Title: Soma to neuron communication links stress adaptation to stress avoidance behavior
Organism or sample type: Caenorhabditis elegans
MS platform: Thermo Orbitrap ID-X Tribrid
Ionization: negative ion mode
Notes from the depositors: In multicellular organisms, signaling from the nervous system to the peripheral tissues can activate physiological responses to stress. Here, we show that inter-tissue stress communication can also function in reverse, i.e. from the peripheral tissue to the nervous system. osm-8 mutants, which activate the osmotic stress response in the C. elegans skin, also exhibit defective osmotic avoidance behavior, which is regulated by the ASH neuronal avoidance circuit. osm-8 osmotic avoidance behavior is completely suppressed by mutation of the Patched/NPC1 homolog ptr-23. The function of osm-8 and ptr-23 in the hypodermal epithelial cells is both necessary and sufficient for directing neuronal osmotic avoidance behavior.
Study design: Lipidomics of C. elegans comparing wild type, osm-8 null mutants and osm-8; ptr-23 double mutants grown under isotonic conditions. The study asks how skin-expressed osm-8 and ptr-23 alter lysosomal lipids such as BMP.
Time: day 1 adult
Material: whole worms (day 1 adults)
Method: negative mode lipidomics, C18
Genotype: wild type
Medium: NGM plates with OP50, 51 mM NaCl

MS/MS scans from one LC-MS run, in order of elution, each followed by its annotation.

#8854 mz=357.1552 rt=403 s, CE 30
59.0139:999[C2H3O2-] 87.0091:521[C3H3O3-] 143.0708:371[C7H11O3-] 113.0605:299[C6H9O2-] 98.0682:237 174.8726:228
-> The ion is C17H25O8-. Estimated probability 0.95.

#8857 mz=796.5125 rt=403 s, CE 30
287.2017:999[C19H27O2-] 227.2023:789[C14H27O2-] 722.4755:767[C40H69NO8P- loss of C3H6O2] 518.4208:474[C32H56NO4-] 665.4977:436 149.0144:422
-> Level 3: PC 14:0_19:5 | C41H72NO8P | [M+CH3COO]-. Double-bond positions are not determined.

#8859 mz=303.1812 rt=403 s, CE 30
59.0139:999[C2H3O2-] 87.0088:475[C3H3O3-] 113.0607:336[C6H9O2- loss of C9H18O4] 293.7007:188
-> The ion is C15H27O6-. Estimated probability 0.98.

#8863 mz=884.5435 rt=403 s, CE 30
301.2174:999[C20H29O2-] 257.2274:185[C19H29-] 810.5084:130[C47H73NO8P- loss of C3H6O2] 526.2942:75[C27H45NO7P-] 302.2208:72 168.0431:49[C4H11NO4P-] 224.0694:36 203.1805:34 811.5110:27 508.2845:20 258.2307:13
-> [M+CH3COO]- of PC 20:5_20:5, C48H76NO8P (rule-based lipid annotation).

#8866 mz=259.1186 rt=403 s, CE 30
87.0087:999[C3H3O3- loss of C9H16O3] 259.1200:949[precursor] 59.0137:549[C2H3O2-] 99.0455:171[C5H7O2- loss of C7H12O4] 97.0666:146[C6H9O- loss of C6H10O5] 57.0346:134[C3H5O-] 127.0400:126[C6H7O3- loss of C6H12O3] 109.0672:124 150.1771:116
-> The ion is C12H19O6-. Estimated probability 1.00.

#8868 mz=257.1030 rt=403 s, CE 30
257.1045:999[precursor] 153.0925:910[C9H13O2- loss of C3H4O4] 87.0083:837[C3H3O3- loss of C9H14O3] 213.1140:774[C11H17O4- loss of CO2] 57.0346:540[C3H5O-] 59.0139:506[C2H3O2- loss of C10H14O4] 64.0685:495 155.8107:450 151.1124:427[C10H15O- loss of C2H2O5]
-> The ion is C12H17O6-. Estimated probability 0.99.

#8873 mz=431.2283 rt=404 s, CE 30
59.0139:999[C2H3O2-] 87.0090:363[C3H3O3-] 143.0719:294[C7H11O3-] 327.2575:218 57.0348:216[C3H5O-]
-> The ion is C21H35O9-. Estimated probability 0.91.

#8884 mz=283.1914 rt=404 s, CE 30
83.0504:999[C5H7O-] 99.0450:694[C5H7O2- loss of C11H20O2]
-> The ion is C16H27O4-. Estimated probability 0.99.

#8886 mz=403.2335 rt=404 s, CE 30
59.0137:999[C2H3O2-] 97.0659:223[C6H9O-] 99.0192:174 113.0611:157[C6H9O2-]
-> The ion is C20H35O8-. Estimated probability 0.90.

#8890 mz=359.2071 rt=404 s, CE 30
59.0139:999[C2H3O2-] 87.0091:255[C3H3O3-] 97.0658:163[C6H9O-] 87.0457:125[C4H7O2-] 78.9923:122 255.9568:118
-> The ion is C18H31O7-. Estimated probability 0.98.

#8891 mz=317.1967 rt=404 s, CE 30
59.0139:999[C2H3O2-] 99.0451:501[C5H7O2-] 87.0090:407[C3H3O3-] 317.2006:258[precursor] 57.0347:205[C3H5O-] 257.1383:205 235.9730:152 130.1342:142 57.9626:128 77.8986:126
-> The ion is C16H29O6-. Estimated probability 0.98.

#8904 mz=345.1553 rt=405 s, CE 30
59.0138:999[C2H3O2-] 87.0087:305[C3H3O3-] 345.1559:180[precursor] 113.0605:146[C6H9O2-] 337.3734:144 264.2938:140 57.0349:139[C3H5O-] 274.8525:127
-> The ion is C16H25O8-. Estimated probability 0.97.

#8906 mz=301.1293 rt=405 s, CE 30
59.0137:999[C2H3O2-] 57.0348:165[C3H5O-]
-> The ion is C14H21O7-. Estimated probability 0.98.

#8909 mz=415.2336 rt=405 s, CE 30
59.0138:999[C2H3O2-] 415.2349:287[precursor] 87.0090:262[C3H3O3-] 143.0711:227[C7H11O3-] 127.0767:189[C7H11O2-] 97.0667:174[C6H9O-] 59.9451:150 287.2181:149
-> The ion is C21H35O8-. Estimated probability 0.98.

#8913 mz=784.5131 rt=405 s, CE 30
275.2019:999[C18H27O2-] 227.2026:461[C14H27O2-] 710.4782:268[C39H69NO8P- loss of C3H6O2] 277.2176:235[C18H29O2-] 317.2114:216[C20H29O3-] 269.2504:190 263.2032:174 295.2230:105 220.9583:102 232.7309:97
-> Fragments are those of a phosphatidylcholine. Mass fits PC 14:0_18:4, C40H72NO8P, as [M+CH3COO]-.

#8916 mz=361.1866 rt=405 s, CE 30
59.0138:999[C2H3O2-] 97.0662:226[C6H9O-] 286.2009:207 73.0299:179[C3H5O2-] 125.8459:173
-> The ion is C17H29O8-. Estimated probability 0.98.

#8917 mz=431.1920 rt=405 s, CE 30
59.0138:999[C2H3O2-] 87.0091:397[C3H3O3-] 143.0714:350[C7H11O3-] 139.0768:288[C8H11O2-] 57.0344:250[C3H5O-] 171.8283:226 87.1023:200
-> The ion is C20H31O10-. Estimated probability 0.95.

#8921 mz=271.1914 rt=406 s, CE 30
271.1914:999[precursor] 87.0089:652[C3H3O3- loss of C12H24O] 59.0139:547[C2H3O2-] 227.1289:365[C12H19O4- loss of C3H8] 213.1484:317
-> The ion is C15H27O4-. Estimated probability 0.99.

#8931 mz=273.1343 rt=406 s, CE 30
273.1355:999[precursor] 59.0138:853[C2H3O2-] 213.0768:807[C10H13O5- loss of C3H8O] 87.0087:418[C3H3O3- loss of C10H18O3] 57.0346:200[C3H5O-] 169.0869:176[C9H13O3- loss of C4H8O3] 97.0658:133[C6H9O- loss of C7H12O5] 113.0608:121[C6H9O2- loss of C7H12O4] 143.0713:110[C7H11O3- loss of C6H10O3] 73.0293:97[C3H5O2-] 255.1243:94[C13H19O5- loss of H2O] 125.0970:91[C8H13O- loss of C5H8O5] 99.0450:88[C5H7O2- loss of C8H14O4] 87.0450:84[C4H7O2- loss of C9H14O4] 139.0763:75[C8H11O2- loss of C5H10O4] 127.0400:70[C6H7O3- loss of C7H14O3] 125.0608:70[C7H9O2- loss of C6H12O4] 111.0816:66[C7H11O- loss of C6H10O5]
-> The ion is C13H21O6-. Estimated probability 1.00.

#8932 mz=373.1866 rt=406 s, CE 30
59.0138:999[C2H3O2-] 373.1821:268 57.0347:196[C3H5O-] 97.0661:173[C6H9O-] 87.0096:172[C3H3O3-] 313.1639:171
-> The ion is C18H29O8-. Estimated probability 0.98.

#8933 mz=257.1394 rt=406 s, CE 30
257.1403:999[precursor] 137.0607:483[C8H9O2- loss of C5H12O3] 87.0088:435[C3H3O3- loss of C10H18O2] 155.0715:399[C8H11O3- loss of C5H10O2] 59.0140:384[C2H3O2- loss of C11H18O3] 153.0925:362[C9H13O2- loss of C4H8O3] 90.9551:316 57.0346:298[C3H5O-]
-> The ion is C13H21O5-. Estimated probability 0.98.

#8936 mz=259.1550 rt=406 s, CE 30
87.0087:999[C3H3O3- loss of C10H20O2] 59.0139:756[C2H3O2-] 259.1549:358[precursor] 99.0454:291[C5H7O2- loss of C8H16O3] 57.0346:242[C3H5O-] 109.0659:126[C7H9O- loss of C6H14O4] 97.0662:117[C6H9O- loss of C7H14O4] 62.0705:112
-> The ion is C13H23O5-. Estimated probability 1.00.

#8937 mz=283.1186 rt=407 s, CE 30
83.0502:999[C5H7O-] 81.0345:755[C5H5O-] 99.0447:717[C5H7O2- loss of C9H12O4]
-> The ion is C14H19O6-. Estimated probability 0.95.

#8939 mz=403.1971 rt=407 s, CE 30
59.0138:999[C2H3O2-] 87.0089:278[C3H3O3-] 134.8844:179 57.0347:157[C3H5O-] 158.9342:149
-> Tentative composition C19H31O9-. Estimated probability 0.85.

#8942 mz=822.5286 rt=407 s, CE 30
253.2178:999[C16H29O2-] 277.2180:900[C18H29O2-] 301.2185:878 263.2023:752[C17H27O2-] 239.2020:644[C15H27O2-] 748.4905:611[C42H71NO8P- loss of C3H6O2] 265.2200:483 281.2483:429[C18H33O2-] 168.0436:425[C4H11NO4P-] 275.2011:382[C18H27O2-] 287.2010:358[C19H27O2-] 269.9753:358 213.2497:288
-> PC 35:6, C43H74NO8P, [M+CH3COO]-; phosphatidylcholine by its class-specific fragments.

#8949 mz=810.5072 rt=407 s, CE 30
301.2175:999[C20H29O2-] 257.2277:225[C19H29-] 526.2939:77[C27H45NO7P-] 168.0439:63[C4H11NO4P-] 224.0698:62[C7H15NO5P-] 303.2332:60[C20H31O2-] 302.2218:55 279.2344:53 203.1806:52[C15H23-] 251.2019:44[C16H27O2-] 277.2177:42[C18H29O2-] 736.4940:35 225.1868:34 253.2181:31 810.5172:31[precursor] 301.2621:31 301.1712:21 410.7905:17
-> Ion C47H73NO8P-, likely [M-H]- of C47H74NO8P; structure open. Likely class: Glycerophospholipids. Estimated probability 0.98.
Chance of each structure for C47H74NO8P [M-H]-: 0.30 CCC=CCC=CCC=CCC=CCC=CCCCC(=O)OCC(COP(=O)(O)OCCN(C)C)OC(=O)CCCC=CCC=CCC=CCC=CCC=CCC; 0.70 other

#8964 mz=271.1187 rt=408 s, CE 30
271.1195:999[precursor] 87.0090:361[C3H3O3- loss of C10H16O3] 183.1021:317[C10H15O3- loss of C3H4O3] 59.0136:316[C2H3O2-] 227.1305:272 148.0770:203
-> The ion is C13H19O6-. Estimated probability 0.99.

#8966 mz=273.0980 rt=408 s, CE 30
59.0138:999[C2H3O2-] 213.0764:895[C10H13O5- loss of C2H4O2] 87.0092:567[C3H3O3- loss of C9H14O4] 273.0976:565[precursor] 113.0613:290[C6H9O2- loss of C6H8O5] 120.0463:213 66.8964:191
-> The ion is C12H17O7-. Estimated probability 0.99.

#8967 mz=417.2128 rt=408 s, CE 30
59.0139:999[C2H3O2-] 87.0090:199[C3H3O3-] 404.1753:122 99.0459:120[C5H7O2-] 57.0347:101[C3H5O-] 57.9336:96
-> The ion is C20H33O9-. Estimated probability 0.97.
